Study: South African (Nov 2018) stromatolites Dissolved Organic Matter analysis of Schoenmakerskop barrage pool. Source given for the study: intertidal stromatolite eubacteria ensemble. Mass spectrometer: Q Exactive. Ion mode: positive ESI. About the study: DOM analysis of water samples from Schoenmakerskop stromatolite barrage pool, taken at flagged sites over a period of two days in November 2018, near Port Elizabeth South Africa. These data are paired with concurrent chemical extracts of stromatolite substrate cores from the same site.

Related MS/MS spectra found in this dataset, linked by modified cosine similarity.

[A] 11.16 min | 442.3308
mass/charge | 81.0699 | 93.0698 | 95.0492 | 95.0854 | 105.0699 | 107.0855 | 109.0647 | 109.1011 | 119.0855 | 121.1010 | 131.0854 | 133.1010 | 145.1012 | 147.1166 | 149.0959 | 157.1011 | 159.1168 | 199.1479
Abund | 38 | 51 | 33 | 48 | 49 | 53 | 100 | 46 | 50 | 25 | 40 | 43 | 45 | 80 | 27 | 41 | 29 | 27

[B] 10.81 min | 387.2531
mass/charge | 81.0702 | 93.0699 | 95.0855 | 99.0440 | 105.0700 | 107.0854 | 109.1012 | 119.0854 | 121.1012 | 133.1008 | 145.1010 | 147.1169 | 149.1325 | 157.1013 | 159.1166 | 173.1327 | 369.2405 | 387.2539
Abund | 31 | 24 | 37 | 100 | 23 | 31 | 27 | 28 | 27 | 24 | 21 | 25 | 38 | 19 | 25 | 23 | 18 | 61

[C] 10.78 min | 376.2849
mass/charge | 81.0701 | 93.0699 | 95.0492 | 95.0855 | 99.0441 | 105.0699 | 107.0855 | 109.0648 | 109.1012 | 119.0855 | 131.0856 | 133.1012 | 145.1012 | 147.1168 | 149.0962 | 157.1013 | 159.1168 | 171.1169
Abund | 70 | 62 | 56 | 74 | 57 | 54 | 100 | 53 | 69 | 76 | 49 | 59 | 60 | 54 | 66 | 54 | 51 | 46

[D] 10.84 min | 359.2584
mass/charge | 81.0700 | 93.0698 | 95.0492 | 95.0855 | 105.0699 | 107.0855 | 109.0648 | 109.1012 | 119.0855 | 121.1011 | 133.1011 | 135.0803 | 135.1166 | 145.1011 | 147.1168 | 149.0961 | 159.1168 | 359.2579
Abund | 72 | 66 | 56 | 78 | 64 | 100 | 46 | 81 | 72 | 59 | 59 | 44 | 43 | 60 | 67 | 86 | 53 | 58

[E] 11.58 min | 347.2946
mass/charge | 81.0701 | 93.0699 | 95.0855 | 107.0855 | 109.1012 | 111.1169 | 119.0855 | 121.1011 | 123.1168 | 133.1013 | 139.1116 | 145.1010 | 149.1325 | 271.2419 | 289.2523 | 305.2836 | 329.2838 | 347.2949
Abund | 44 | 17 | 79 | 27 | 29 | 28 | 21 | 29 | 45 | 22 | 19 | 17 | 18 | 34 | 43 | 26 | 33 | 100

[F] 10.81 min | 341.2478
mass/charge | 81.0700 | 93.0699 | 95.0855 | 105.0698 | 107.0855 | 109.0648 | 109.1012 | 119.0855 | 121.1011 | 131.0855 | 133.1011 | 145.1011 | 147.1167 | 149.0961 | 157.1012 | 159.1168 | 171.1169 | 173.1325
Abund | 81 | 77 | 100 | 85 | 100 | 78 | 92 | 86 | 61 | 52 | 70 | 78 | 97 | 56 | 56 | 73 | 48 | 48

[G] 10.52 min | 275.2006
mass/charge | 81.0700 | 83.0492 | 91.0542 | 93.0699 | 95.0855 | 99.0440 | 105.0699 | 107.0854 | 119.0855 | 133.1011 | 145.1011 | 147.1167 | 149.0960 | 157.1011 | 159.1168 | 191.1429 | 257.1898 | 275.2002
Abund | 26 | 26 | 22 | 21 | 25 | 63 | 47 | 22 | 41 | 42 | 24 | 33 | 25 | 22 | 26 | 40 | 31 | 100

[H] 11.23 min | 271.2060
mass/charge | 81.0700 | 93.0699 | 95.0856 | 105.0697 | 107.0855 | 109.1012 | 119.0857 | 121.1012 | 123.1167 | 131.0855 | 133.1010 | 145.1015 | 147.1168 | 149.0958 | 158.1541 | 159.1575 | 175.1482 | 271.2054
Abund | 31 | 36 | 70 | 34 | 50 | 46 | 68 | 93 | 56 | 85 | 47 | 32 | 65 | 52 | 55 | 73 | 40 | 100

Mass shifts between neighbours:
C - F: 35.0372 (+H5NO)
D - F: 18.0106 (+H2O)
A - F: 101.0830 (+C5H11NO)
F - G: 66.0471 (+C5H6)
B - F: 46.0053 (+CH2O2)
F - H: 70.0418 (+C4H6O)
E - F: 6.0469 (+H6)

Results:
F: [M+H]+ of C23H32O2. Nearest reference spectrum Medrogestone, CC(=O)C1(C)CCC2C3C=C(C)C4=CC(=O)CCC4(C)C3CCC21C; the fit is partial, so an isomer is as likely. The isomer CC(=O)C1(C)CCC2C3=CC(C)=C4CC(=O)CCC4(C)C3CCC21C fits about as well. Compound class: Lipids and lipid-like molecules / Steroids and steroid derivatives.
C: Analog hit: 7-ethenyl-1,4a,7-trimethyl-3,4,4b,5,6,9,10,10a-octahydro-2H-phenanthrene-1-carboxylic acid | C=CC1(C)C=C2CCC3C(C)(C(=O)O)CCCC3(C)C2CC1 | [M+NH4]+ | delta +56.0262 | +C3H4O. Ion C23H38NO3+, neutral C23H34O3. The formula is firmer than the structure.
D: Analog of Norethandrolone (CCC1(O)CCC2C3CCC4=CC(=O)CCC4C3CCC21C); mass difference +56.0262, +C3H4O. Ion C23H35O3+, neutral C23H34O3. The link is tentative.
A: Composition C28H44NO3+; not identified further.
G: Composition C18H27O2+; not identified further.
B: Composition C24H35O4+; not identified further. Likely class: Steroids and steroid derivatives.
H: Composition C19H27O+; not identified further.
E: Composition C23H39O2+; not identified further.
